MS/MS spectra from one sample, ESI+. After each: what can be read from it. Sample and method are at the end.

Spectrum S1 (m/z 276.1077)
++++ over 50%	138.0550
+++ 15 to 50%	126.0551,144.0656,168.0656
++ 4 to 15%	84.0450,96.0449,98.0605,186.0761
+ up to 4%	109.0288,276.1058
The ion is C11H18NO7+. Elutes at 304 s.
Assigned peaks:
  84.0450 C4H6NO+
  96.0449 C5H6NO+
  98.0605 C5H8NO+
  126.0551 C6H8NO2+
  138.0550 C7H8NO2+
  144.0656 C6H10NO3+
  168.0656 C8H10NO3+
  186.0761 C8H12NO4+ (C3H6O3 lost)
  276.1058 C11H18NO7+ precursor

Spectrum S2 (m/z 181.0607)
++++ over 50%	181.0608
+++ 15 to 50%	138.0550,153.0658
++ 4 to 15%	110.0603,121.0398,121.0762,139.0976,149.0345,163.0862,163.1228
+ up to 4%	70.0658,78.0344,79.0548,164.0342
The ion is C8H9N2O3+. Elutes at 305 s.
Assigned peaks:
  78.0344 C5H4N+
  79.0548 C6H7+
  110.0603 C6H8NO+ (C2HNO2 lost)
  121.0398 C6H5N2O+ (C2H4O2 lost)
  138.0550 C7H8NO2+ (HNCO lost)
  149.0345 C7H5N2O2+ (CH4O lost)
  153.0658 C7H9N2O2+ (CO lost)
  164.0342 C8H6NO3+ (NH3 lost)
  181.0608 C8H9N2O3+ precursor

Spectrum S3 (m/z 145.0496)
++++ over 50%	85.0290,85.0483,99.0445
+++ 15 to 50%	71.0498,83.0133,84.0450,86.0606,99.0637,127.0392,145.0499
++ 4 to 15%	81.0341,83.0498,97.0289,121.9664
The ion is C6H9O4+. Elutes at 312 s.
Assigned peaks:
  71.0498 C4H7O+ (C2H2O3 lost)
  81.0341 C5H5O+ (CH2O2 + H2O lost)
  83.0133 C4H3O2+ (C2H6O2 lost)
  83.0498 C5H7O+ (CH2O3 lost)
  85.0290 C4H5O2+ (C2H4O2 lost)
  97.0289 C5H5O2+ (CH4O2 lost)
  99.0445 C5H7O2+ (CH2O2 lost)
  127.0392 C6H7O3+ (H2O lost)
  145.0499 C6H9O4+ precursor

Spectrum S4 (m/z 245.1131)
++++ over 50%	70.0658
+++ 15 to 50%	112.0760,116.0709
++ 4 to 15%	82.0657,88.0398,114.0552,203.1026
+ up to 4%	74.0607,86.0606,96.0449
The ion is C10H17N2O5+. Elutes at 314 s.
Assigned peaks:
  70.0658 C4H8N+
  82.0657 C5H8N+
  88.0398 C3H6NO2+
  112.0760 C6H10NO+
  114.0552 C5H8NO2+
  116.0709 C5H10NO2+
  203.1026 C8H15N2O4+ (C2H2O lost)

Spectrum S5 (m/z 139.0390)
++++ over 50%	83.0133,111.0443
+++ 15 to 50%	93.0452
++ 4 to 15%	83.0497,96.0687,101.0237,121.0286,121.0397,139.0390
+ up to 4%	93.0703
The ion is C7H7O3+. Elutes at 315 s.
Assigned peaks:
  83.0133 C4H3O2+ (C3H4O lost)
  83.0497 C5H7O+ (C2O2 lost)
  101.0237 C4H5O3+ (C3H2 lost)
  111.0443 C6H7O2+ (CO lost)
  121.0286 C7H5O2+ (H2O lost)
  139.0390 C7H7O3+ precursor

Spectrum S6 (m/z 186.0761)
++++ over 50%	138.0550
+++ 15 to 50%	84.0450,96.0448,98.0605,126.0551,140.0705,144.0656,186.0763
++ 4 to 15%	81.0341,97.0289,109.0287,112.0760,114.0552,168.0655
The ion is C8H12NO4+. Likely class: Organooxygen compounds. Elutes at 316 s.
Assigned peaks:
  81.0341 C5H5O+
  84.0450 C4H6NO+
  96.0448 C5H6NO+ (C3H6O3 lost)
  97.0289 C5H5O2+ (C3H7NO2 lost)
  98.0605 C5H8NO+ (C3H4O3 lost)
  109.0287 C6H5O2+ (C2H7NO2 lost)
  112.0760 C6H10NO+ (C2H2O3 lost)
  114.0552 C5H8NO2+ (C3H4O2 lost)
  126.0551 C6H8NO2+ (C2H4O2 lost)
  138.0550 C7H8NO2+ (CH4O2 lost)
  140.0705 C7H10NO2+ (CH2O2 lost)
  144.0656 C6H10NO3+ (C2H2O lost)
  168.0655 C8H10NO3+ (H2O lost)
  186.0763 C8H12NO4+ precursor
Possible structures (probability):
  N-acetylglucosamine, CC(=O)NC1C(O)OC(CO)C(O)C1O as [M+H-2H2O]+, p=0.30
  N-Acetyl-D-Mannosamine, CC(=O)NC(C=O)C(O)C(O)C(O)CO as [M+H-2H2O]+, p=0.13
  CC(=O)NC1C2OCC(O2)C(O)C1O as [M+H-H2O]+, p=0.09
  2-Acetamidoglucal, CC(=O)NC1=COC(CO)C(O)C1O as [M+H-H2O]+, p=0.08
  CC(=O)NC1=CC(O)C(CO)OC1O as [M+H-H2O]+, p=0.06
  something else, p=0.34

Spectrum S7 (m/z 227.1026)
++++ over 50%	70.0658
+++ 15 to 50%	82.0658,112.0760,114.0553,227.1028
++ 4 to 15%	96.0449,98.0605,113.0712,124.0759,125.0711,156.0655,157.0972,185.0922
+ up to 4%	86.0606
The ion is C10H15N2O4+. Elutes at 317 s.
Assigned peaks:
  70.0658 C4H8N+
  82.0658 C5H8N+
  96.0449 C5H6NO+
  98.0605 C5H8NO+
  112.0760 C6H10NO+
  113.0712 C5H9N2O+
  114.0553 C5H8NO2+
  124.0759 C7H10NO+
  125.0711 C6H9N2O+
  156.0655 C7H10NO3+ (C3H5NO lost)
  157.0972 C7H13N2O2+ (C3H2O2 lost)
  185.0922 C8H13N2O3+ (C2H2O lost)
  227.1028 C10H15N2O4+ precursor

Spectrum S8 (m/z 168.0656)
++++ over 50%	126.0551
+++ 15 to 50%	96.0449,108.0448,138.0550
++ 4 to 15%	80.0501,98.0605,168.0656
The ion is C8H10NO3+. Elutes at 318 s.
Assigned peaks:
  80.0501 C5H6N+ (C3H4O3 lost)
  96.0449 C5H6NO+ (C3H4O2 lost)
  98.0605 C5H8NO+ (C3H2O2 lost)
  108.0448 C6H6NO+ (C2H4O2 lost)
  126.0551 C6H8NO2+ (C2H2O lost)
  138.0550 C7H8NO2+ (CH2O lost)
  168.0656 C8H10NO3+ precursor

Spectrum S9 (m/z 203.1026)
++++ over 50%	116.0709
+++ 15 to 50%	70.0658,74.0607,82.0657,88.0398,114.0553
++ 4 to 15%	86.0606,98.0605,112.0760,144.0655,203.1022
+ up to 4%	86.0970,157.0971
The ion is C8H15N2O4+. Elutes at 321 s.
Assigned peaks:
  70.0658 C4H8N+
  74.0607 C3H8NO+
  82.0657 C5H8N+
  86.0606 C4H8NO+
  88.0398 C3H6NO2+
  98.0605 C5H8NO+
  112.0760 C6H10NO+ (C2H5NO3 lost)
  114.0553 C5H8NO2+ (C3H7NO2 lost)
  116.0709 C5H10NO2+ (C3H5NO2 lost)
  144.0655 C6H10NO3+ (C2H5NO lost)
  203.1022 C8H15N2O4+ precursor
Possible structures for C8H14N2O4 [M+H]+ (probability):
  Ser-Pro, NC(CO)C(=O)N1CCCC1C(=O)O, p=0.20
  something else, p=0.80

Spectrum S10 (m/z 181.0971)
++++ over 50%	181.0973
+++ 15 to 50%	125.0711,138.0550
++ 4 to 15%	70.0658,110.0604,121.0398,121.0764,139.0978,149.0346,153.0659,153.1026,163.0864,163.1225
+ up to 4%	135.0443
The ion is C9H13N2O2+. Elutes at 324 s.
Assigned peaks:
  70.0658 C4H8N+
  110.0604 C6H8NO+ (C3H5NO lost)
  121.0398 C6H5N2O+ (C3H8O lost)
  121.0764 C7H9N2+ (C2H4O2 lost)
  125.0711 C6H9N2O+ (C3H4O lost)
  135.0443 C8H7O2+ (CH6N2 lost)
  138.0550 C7H8NO2+ (C2H5N lost)
  153.0659 C7H9N2O2+ (C2H4 lost)
  153.1026 C8H13N2O+ (CO lost)
  163.0864 C9H11N2O+ (H2O lost)
  181.0973 C9H13N2O2+ precursor

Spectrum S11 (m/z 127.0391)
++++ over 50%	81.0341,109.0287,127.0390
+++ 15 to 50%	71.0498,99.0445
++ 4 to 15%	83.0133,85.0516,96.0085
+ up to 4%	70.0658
The ion is C6H7O3+. May be an in-source fragment. Elutes at 327 s.
Assigned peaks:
  71.0498 C4H7O+ (C2O2 lost)
  81.0341 C5H5O+ (CH2O2 lost)
  83.0133 C4H3O2+ (C2H4O lost)
  99.0445 C5H7O2+ (CO lost)
  109.0287 C6H5O2+ (H2O lost)
  127.0390 C6H7O3+ precursor

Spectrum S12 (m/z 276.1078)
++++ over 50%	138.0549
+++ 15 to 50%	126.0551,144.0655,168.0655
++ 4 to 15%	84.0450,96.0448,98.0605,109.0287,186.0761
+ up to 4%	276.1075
The ion is C11H18NO7+. Elutes at 328 s.
Assigned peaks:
  84.0450 C4H6NO+
  96.0448 C5H6NO+
  98.0605 C5H8NO+
  109.0287 C6H5O2+
  126.0551 C6H8NO2+
  138.0549 C7H8NO2+
  144.0655 C6H10NO3+
  168.0655 C8H10NO3+
  186.0761 C8H12NO4+ (C3H6O3 lost)
  276.1075 C11H18NO7+ precursor

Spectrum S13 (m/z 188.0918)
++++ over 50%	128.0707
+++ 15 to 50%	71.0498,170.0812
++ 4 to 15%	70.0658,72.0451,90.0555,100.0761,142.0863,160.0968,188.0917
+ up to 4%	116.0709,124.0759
Likely formula C8H13NO4 ([M+H]+, ion C8H14NO4+). Elutes at 332 s.
Assigned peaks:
  70.0658 C4H8N+
  71.0498 C4H7O+
  72.0451 C3H6NO+
  90.0555 C3H8NO2+ (C5H6O2 lost)
  100.0761 C5H10NO+ (C3H4O3 lost)
  128.0707 C6H10NO2+ (C2H4O2 lost)
  142.0863 C7H12NO2+ (CH2O2 lost)
  160.0968 C7H14NO3+ (CO lost)
  170.0812 C8H12NO3+ (H2O lost)
  188.0917 C8H14NO4+ precursor

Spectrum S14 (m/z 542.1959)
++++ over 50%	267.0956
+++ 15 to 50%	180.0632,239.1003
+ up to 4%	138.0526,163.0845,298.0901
Unknown. Elutes at 332 s.

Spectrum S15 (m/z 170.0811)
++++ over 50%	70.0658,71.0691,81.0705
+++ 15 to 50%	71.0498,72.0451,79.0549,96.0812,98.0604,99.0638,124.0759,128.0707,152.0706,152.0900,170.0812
The ion is C8H12NO3+. Elutes at 333 s.
Assigned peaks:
  70.0658 C4H8N+
  71.0498 C4H7O+ (C4H5NO2 lost)
  72.0451 C3H6NO+ (C5H6O2 lost)
  79.0549 C6H7+ (C2H5NO3 lost)
  81.0705 C6H9+ (C2H3NO3 lost)
  96.0812 C6H10N+ (C2H2O3 lost)
  98.0604 C5H8NO+ (C3H4O2 lost)
  124.0759 C7H10NO+ (CH2O2 lost)
  128.0707 C6H10NO2+ (C2H2O lost)
  152.0706 C8H10NO2+ (H2O lost)
  170.0812 C8H12NO3+ precursor

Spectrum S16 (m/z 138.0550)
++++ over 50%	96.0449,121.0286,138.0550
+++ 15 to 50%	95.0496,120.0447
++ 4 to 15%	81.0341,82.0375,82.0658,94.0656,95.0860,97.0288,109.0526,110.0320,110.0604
The ion is C7H8NO2+. Elutes at 333 s.
Assigned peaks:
  81.0341 C5H5O+ (C2H3NO lost)
  82.0658 C5H8N+ (C2O2 lost)
  94.0656 C6H8N+ (CO2 lost)
  95.0496 C6H7O+ (HNCO lost)
  96.0449 C5H6NO+ (C2H2O lost)
  97.0288 C5H5O2+ (C2H3N lost)
  110.0604 C6H8NO+ (CO lost)
  120.0447 C7H6NO+ (H2O lost)
  121.0286 C7H5O2+ (NH3 lost)
  138.0550 C7H8NO2+ precursor

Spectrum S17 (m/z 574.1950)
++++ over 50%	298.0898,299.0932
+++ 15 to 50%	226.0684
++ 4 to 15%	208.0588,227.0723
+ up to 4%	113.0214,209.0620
No annotation. Elutes at 335 s.

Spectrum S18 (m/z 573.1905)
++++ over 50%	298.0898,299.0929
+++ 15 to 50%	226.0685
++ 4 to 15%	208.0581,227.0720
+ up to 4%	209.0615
Not annotated. Elutes at 336 s.

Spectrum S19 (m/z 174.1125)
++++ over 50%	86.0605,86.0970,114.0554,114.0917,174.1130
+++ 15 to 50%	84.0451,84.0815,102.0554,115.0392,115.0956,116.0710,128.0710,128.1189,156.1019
Likely formula C8H15NO3 ([M+H]+, ion C8H16NO3+). Elutes at 338 s.
Assigned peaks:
  84.0451 C4H6NO+ (C4H10O2 lost)
  84.0815 C5H10N+ (C3H6O3 lost)
  86.0605 C4H8NO+ (C4H8O2 lost)
  86.0970 C5H12N+ (C3H4O3 lost)
  102.0554 C4H8NO2+ (C4H8O lost)
  114.0554 C5H8NO2+ (C3H8O lost)
  114.0917 C6H12NO+ (C2H4O2 lost)
  115.0392 C5H7O3+ (C3H9N lost)
  116.0710 C5H10NO2+ (C3H6O lost)
  128.0710 C6H10NO2+ (C2H6O lost)
  156.1019 C8H14NO2+ (H2O lost)
  174.1130 C8H16NO3+ precursor
Possible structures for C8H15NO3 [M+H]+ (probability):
  CC(=O)CC(C)NC(C)C(=O)O, p=0.32
  N-acetyl-l-leucine, CC(=O)NC(CC(C)C)C(=O)O, p=0.07
  something else, p=0.61

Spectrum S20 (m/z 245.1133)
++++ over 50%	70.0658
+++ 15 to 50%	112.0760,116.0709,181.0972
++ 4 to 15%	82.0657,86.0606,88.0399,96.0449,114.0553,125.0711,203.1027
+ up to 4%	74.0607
The ion is C10H17N2O5+. Elutes at 338 s.
Assigned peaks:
  70.0658 C4H8N+
  82.0657 C5H8N+
  86.0606 C4H8NO+
  88.0399 C3H6NO2+
  96.0449 C5H6NO+
  112.0760 C6H10NO+
  114.0553 C5H8NO2+
  116.0709 C5H10NO2+
  125.0711 C6H9N2O+
  181.0972 C9H13N2O2+ (CH2O2 + H2O lost)
  203.1027 C8H15N2O4+ (C2H2O lost)

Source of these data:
Species: Streptomyces scabies
Instrument: Q Exactive
Study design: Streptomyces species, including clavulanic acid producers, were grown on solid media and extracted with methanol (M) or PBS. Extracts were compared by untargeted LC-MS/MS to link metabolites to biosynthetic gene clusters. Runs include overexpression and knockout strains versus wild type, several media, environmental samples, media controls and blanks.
This injection: genotype: knockout; medium: MYM; extract: methanol
Data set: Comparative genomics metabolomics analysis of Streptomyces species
Keywords: Clavulanic acid, Streptomyces, Microbial metabolomics
MassIVE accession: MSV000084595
